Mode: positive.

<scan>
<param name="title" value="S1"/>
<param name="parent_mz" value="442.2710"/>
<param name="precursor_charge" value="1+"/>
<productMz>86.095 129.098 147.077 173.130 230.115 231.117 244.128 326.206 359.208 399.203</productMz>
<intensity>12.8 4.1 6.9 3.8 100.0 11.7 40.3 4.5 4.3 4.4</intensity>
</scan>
Ion C20H36N5O6+, likely [M+H]+ of C20H35N5O6; structure open. (p = 0.92). Retention time: 11.5 min.
Peak assignments: 86.095 = C5H12N+; 147.077 = C5H11N2O3+; 244.128 = C10H18N3O4+; 359.208 = C19H27N4O3+ (loss of CH9NO3)
Candidates for C20H35N5O6 [M+H]+, with the chance of each: 0.08 CCC(C)C(N)C(=O)NC(C(=O)N1CCCC1C(=O)NC(CC(N)=O)C(=O)O)C(C)C (in silico); 0.04 CC(C)CC(N)C(=O)NC(C(=O)N1CCCC1C(=O)NC(CC(N)=O)C(=O)O)C(C)C (in silico); 0.88 other

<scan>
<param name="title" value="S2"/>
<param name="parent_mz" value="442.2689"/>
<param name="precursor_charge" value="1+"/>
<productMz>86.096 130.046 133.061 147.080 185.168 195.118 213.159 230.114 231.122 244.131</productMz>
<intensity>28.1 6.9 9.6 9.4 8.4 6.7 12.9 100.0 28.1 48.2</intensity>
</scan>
Ion C20H36N5O6+, likely [M+H]+ of C20H35N5O6; structure open. (p = 0.92). Retention time: 11.6 min.
Peak assignments: 86.096 = C5H12N+; 133.061 = C4H9N2O3+; 147.080 = C10H11O+; 195.118 = C15H15+; 213.159 = C11H21N2O2+
Candidates for C20H35N5O6 [M+H]+, with the chance of each: 0.08 CCC(C)C(N)C(=O)NC(C(=O)N1CCCC1C(=O)NC(CC(N)=O)C(=O)O)C(C)C (in silico); 0.04 CC(C)CC(N)C(=O)NC(C(=O)N1CCCC1C(=O)NC(CC(N)=O)C(=O)O)C(C)C (in silico); 0.88 other

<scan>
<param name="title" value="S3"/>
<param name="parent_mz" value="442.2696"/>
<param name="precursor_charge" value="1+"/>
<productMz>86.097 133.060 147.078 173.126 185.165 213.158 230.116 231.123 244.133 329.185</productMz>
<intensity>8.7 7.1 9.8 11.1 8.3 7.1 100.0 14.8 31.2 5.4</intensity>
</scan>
Ion C20H36N5O6+, likely [M+H]+ of C20H35N5O6; structure open. (p = 0.94). Retention time: 11.6 min.
Peak assignments: 86.097 = C5H12N+; 133.060 = C4H9N2O3+; 185.165 = C10H21N2O+; 213.158 = C11H21N2O2+; 230.116 = C14H16NO2+; 329.185 = C19H25N2O3+
Candidates for C20H35N5O6 [M+H]+, with the chance of each: 0.08 CCC(C)C(N)C(=O)NC(C(=O)N1CCCC1C(=O)NC(CC(N)=O)C(=O)O)C(C)C (in silico); 0.04 CC(C)CC(N)C(=O)NC(C(=O)N1CCCC1C(=O)NC(CC(N)=O)C(=O)O)C(C)C (in silico); 0.88 other

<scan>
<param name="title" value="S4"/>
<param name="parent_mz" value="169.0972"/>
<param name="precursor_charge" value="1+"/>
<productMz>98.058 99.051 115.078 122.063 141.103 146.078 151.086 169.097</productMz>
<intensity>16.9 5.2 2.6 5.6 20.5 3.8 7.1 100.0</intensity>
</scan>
Ion C8H13N2O2+, likely [M+H]+ of C8H12N2O2; structure open. (p = 0.94). Retention time: 11.7 min.
Peak assignments: 98.058 = C5H8NO+ (loss of C3H5NO); 141.103 = C7H13N2O+ (loss of CO); 151.086 = C8H11N2O+ (loss of H2O); 169.097 = C8H13N2O2+ (precursor)
Candidates for C8H12N2O2 [M+H]+, with the chance of each: 0.22 Cyclo(-Ala-Pro), CC1N=C(O)C2CCCN2C1=O; 0.78 other

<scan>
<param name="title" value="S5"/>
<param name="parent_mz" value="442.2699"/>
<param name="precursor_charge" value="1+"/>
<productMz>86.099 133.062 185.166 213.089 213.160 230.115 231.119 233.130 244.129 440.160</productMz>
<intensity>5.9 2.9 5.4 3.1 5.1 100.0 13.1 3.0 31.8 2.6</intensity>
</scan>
Ion C20H36N5O6+, likely [M+H]+ of C20H35N5O6; structure open. (p = 0.94). Retention time: 11.7 min.
Peak assignments: 185.166 = C10H21N2O+; 213.160 = C11H21N2O2+; 244.129 = C10H18N3O4+
Candidates for C20H35N5O6 [M+H]+, with the chance of each: 0.08 CCC(C)C(N)C(=O)NC(C(=O)N1CCCC1C(=O)NC(CC(N)=O)C(=O)O)C(C)C (in silico); 0.04 CC(C)CC(N)C(=O)NC(C(=O)N1CCCC1C(=O)NC(CC(N)=O)C(=O)O)C(C)C (in silico); 0.88 other

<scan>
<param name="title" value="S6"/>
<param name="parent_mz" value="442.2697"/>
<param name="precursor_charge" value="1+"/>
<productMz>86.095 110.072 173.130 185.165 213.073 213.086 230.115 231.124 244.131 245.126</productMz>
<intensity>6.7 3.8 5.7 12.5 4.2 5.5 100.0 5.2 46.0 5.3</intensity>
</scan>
Ion C20H36N5O6+, likely [M+H]+ of C20H35N5O6; structure open. (p = 0.93). Retention time: 11.7 min.
Peak assignments: 86.095 = C5H12N+; 173.130 = C8H17N2O2+; 185.165 = C10H21N2O+; 213.086 = C9H13N2O4+
Candidates for C20H35N5O6 [M+H]+, with the chance of each: 0.08 CCC(C)C(N)C(=O)NC(C(=O)N1CCCC1C(=O)NC(CC(N)=O)C(=O)O)C(C)C (in silico); 0.04 CC(C)CC(N)C(=O)NC(C(=O)N1CCCC1C(=O)NC(CC(N)=O)C(=O)O)C(C)C (in silico); 0.88 other

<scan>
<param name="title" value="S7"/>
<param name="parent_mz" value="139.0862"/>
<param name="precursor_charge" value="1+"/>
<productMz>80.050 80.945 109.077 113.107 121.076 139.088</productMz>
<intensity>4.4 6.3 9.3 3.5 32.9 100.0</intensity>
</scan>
Ion C7H11N2O+, likely [M+H]+ of C7H10N2O; structure open. (p = 0.92). Retention time: 12.0 min.
Peak assignments: 80.050 = C5H6N+ (loss of C2H5NO); 109.077 = C6H9N2+ (loss of CH2O); 121.076 = C7H9N2+ (loss of H2O); 139.088 = C7H11N2O+ (precursor)
Candidates for C7H10N2O [M+H]+, with the chance of each: 0.07 CCc1cncc(CO)n1 (in silico); 0.06 (5-cyclopropyl-1H-imidazol-2-yl)methanol, OCc1ncc(C2CC2)[nH]1; 0.04 3-cyclopropyl-4,5-dihydro-1H-pyrazole-5-carbaldehyde, O=CC1CC(C2CC2)=NN1; 0.83 other

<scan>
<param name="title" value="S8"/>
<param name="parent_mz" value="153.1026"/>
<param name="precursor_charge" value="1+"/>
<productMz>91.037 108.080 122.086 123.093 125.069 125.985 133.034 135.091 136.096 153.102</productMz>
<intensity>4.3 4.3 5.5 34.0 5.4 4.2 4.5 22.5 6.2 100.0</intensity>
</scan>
Ion C8H13N2O+, likely [M+H]+ of C8H12N2O; structure open. (p = 0.90). Retention time: 12.5 min.
Peak assignments: 108.080 = C7H10N+ (loss of CH3NO); 123.093 = C7H11N2+ (loss of CH2O); 125.069 = C6H9N2O+ (loss of C2H4); 135.091 = C8H11N2+ (loss of H2O); 153.102 = C8H13N2O+ (precursor)
Candidates for C8H12N2O [M+H]+, with the chance of each: 0.30 2-(3,6-dimethylpyrazin-2-yl)ethanol, Cc1cnc(C)c(CCO)n1; 0.07 2-(5,6-dimethylpyrazin-2-yl)ethanol, Cc1ncc(CCO)nc1C; 0.06 Cc1cnc(CCO)c(C)n1 (in silico); 0.57 other

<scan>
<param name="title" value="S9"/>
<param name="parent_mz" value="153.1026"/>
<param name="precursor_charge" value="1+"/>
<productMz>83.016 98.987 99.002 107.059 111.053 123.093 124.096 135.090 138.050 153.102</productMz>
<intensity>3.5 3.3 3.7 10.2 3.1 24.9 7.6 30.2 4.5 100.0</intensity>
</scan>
Ion C8H13N2O+, likely [M+H]+ of C8H12N2O; structure open. (p = 0.92). Retention time: 12.5 min.
Peak assignments: 107.059 = C6H7N2+ (loss of C2H6O); 123.093 = C7H11N2+ (loss of CH2O); 135.090 = C8H11N2+ (loss of H2O); 153.102 = C8H13N2O+ (precursor)
Candidates for C8H12N2O [M+H]+, with the chance of each: 0.30 2-(3,6-dimethylpyrazin-2-yl)ethanol, Cc1cnc(C)c(CCO)n1; 0.07 2-(5,6-dimethylpyrazin-2-yl)ethanol, Cc1ncc(CCO)nc1C; 0.06 Cc1cnc(CCO)c(C)n1 (in silico); 0.57 other

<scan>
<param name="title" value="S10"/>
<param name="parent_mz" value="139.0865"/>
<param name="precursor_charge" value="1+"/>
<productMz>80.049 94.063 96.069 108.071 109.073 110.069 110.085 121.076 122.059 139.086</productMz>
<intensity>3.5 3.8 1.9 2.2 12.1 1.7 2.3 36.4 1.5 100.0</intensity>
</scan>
Ion C7H11N2O+, likely [M+H]+ of C7H10N2O; structure open. (p = 0.91). Retention time: 12.5 min.
Peak assignments: 80.049 = C5H6N+ (loss of C2H5NO); 121.076 = C7H9N2+ (loss of H2O); 122.059 = C7H8NO+ (loss of NH3); 139.086 = C7H11N2O+ (precursor)
Candidates for C7H10N2O [M+H]+, with the chance of each: 0.15 2-(3-methylpyrazin-2-yl)ethanol, Cc1nccnc1CCO; 0.15 2-(6-methylpyrazin-2-yl)ethanol, Cc1cncc(CCO)n1; 0.05 2-(5-methylpyrazin-2-yl)ethanol, Cc1cnc(CCO)cn1; 0.03 3-(2-methyl-1H-imidazol-5-yl)prop-2-en-1-ol, Cc1ncc(C=CCO)[nH]1; 0.62 other

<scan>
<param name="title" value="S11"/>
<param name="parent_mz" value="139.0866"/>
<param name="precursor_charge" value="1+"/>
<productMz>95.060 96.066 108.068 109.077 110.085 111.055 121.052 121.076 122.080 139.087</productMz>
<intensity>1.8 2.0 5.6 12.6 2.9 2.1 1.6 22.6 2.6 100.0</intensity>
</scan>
Ion C7H11N2O+, likely [M+H]+ of C7H10N2O; structure open. (p = 0.91). Retention time: 12.9 min.
Peak assignments: 95.060 = C5H7N2+ (loss of C2H4O); 109.077 = C6H9N2+ (loss of CH2O); 111.055 = C5H7N2O+ (loss of C2H4); 121.076 = C7H9N2+ (loss of H2O); 139.087 = C7H11N2O+ (precursor)
Candidates for C7H10N2O [M+H]+, with the chance of each: 0.15 2-(3-methylpyrazin-2-yl)ethanol, Cc1nccnc1CCO; 0.15 2-(6-methylpyrazin-2-yl)ethanol, Cc1cncc(CCO)n1; 0.05 2-(5-methylpyrazin-2-yl)ethanol, Cc1cnc(CCO)cn1; 0.03 3-(2-methyl-1H-imidazol-5-yl)prop-2-en-1-ol, Cc1ncc(C=CCO)[nH]1; 0.62 other

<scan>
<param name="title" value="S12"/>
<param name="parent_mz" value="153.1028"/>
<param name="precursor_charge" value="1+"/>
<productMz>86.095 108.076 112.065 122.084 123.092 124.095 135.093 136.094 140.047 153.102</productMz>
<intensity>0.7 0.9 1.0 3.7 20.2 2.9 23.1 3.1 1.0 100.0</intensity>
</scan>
Ion C8H13N2O+, likely [M+H]+ of C8H12N2O; structure open. (p = 0.95). Retention time: 13.0 min.
Peak assignments: 123.092 = C7H11N2+ (loss of CH2O); 135.093 = C8H11N2+ (loss of H2O); 153.102 = C8H13N2O+ (precursor)
Candidates for C8H12N2O [M+H]+, with the chance of each: 0.30 2-(3,6-dimethylpyrazin-2-yl)ethanol, Cc1cnc(C)c(CCO)n1; 0.07 2-(5,6-dimethylpyrazin-2-yl)ethanol, Cc1ncc(CCO)nc1C; 0.06 Cc1cnc(CCO)c(C)n1 (in silico); 0.57 other

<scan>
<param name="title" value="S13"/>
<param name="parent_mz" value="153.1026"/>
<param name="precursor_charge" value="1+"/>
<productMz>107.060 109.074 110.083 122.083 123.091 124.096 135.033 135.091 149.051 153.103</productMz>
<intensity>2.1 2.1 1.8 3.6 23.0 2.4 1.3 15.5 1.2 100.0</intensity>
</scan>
Ion C8H13N2O+, likely [M+H]+ of C8H12N2O; structure open. (p = 0.94). Retention time: 13.0 min.
Peak assignments: 107.060 = C6H7N2+ (loss of C2H6O); 109.074 = C6H9N2+ (loss of C2H4O); 123.091 = C7H11N2+ (loss of CH2O); 135.091 = C8H11N2+ (loss of H2O); 153.103 = C8H13N2O+ (precursor)
Candidates for C8H12N2O [M+H]+, with the chance of each: 0.30 2-(3,6-dimethylpyrazin-2-yl)ethanol, Cc1cnc(C)c(CCO)n1; 0.07 2-(5,6-dimethylpyrazin-2-yl)ethanol, Cc1ncc(CCO)nc1C; 0.06 Cc1cnc(CCO)c(C)n1 (in silico); 0.57 other

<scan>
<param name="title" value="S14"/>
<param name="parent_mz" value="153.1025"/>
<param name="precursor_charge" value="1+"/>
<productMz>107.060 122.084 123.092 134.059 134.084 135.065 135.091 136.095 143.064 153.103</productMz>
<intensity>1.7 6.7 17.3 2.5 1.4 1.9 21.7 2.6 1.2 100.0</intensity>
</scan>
Ion C8H13N2O+, likely [M+H]+ of C8H12N2O; structure open. (p = 0.94). Retention time: 13.0 min.
Peak assignments: 107.060 = C6H7N2+ (loss of C2H6O); 123.092 = C7H11N2+ (loss of CH2O); 135.091 = C8H11N2+ (loss of H2O); 153.103 = C8H13N2O+ (precursor)
Candidates for C8H12N2O [M+H]+, with the chance of each: 0.30 2-(3,6-dimethylpyrazin-2-yl)ethanol, Cc1cnc(C)c(CCO)n1; 0.07 2-(5,6-dimethylpyrazin-2-yl)ethanol, Cc1ncc(CCO)nc1C; 0.06 Cc1cnc(CCO)c(C)n1 (in silico); 0.57 other

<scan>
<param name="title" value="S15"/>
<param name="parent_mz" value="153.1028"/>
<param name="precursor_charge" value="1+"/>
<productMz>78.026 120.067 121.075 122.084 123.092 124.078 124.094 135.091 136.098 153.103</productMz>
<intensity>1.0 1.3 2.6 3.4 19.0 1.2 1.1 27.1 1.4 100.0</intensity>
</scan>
Ion C8H13N2O+, likely [M+H]+ of C8H12N2O; structure open. (p = 0.95). Retention time: 13.0 min.
Peak assignments: 121.075 = C7H9N2+ (loss of CH4O); 123.092 = C7H11N2+ (loss of CH2O); 135.091 = C8H11N2+ (loss of H2O); 153.103 = C8H13N2O+ (precursor)
Candidates for C8H12N2O [M+H]+, with the chance of each: 0.30 2-(3,6-dimethylpyrazin-2-yl)ethanol, Cc1cnc(C)c(CCO)n1; 0.07 2-(5,6-dimethylpyrazin-2-yl)ethanol, Cc1ncc(CCO)nc1C; 0.06 Cc1cnc(CCO)c(C)n1 (in silico); 0.57 other

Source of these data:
Study organism: Escherichia coli
Instrument: maXis 4G
Extract: solid-phase extraction, methanol eluate
Material: culture supernatant
Medium: tryptic soy broth
Data set: AMG Bloom Attack
Keywords: bacteria, cultures, bloom
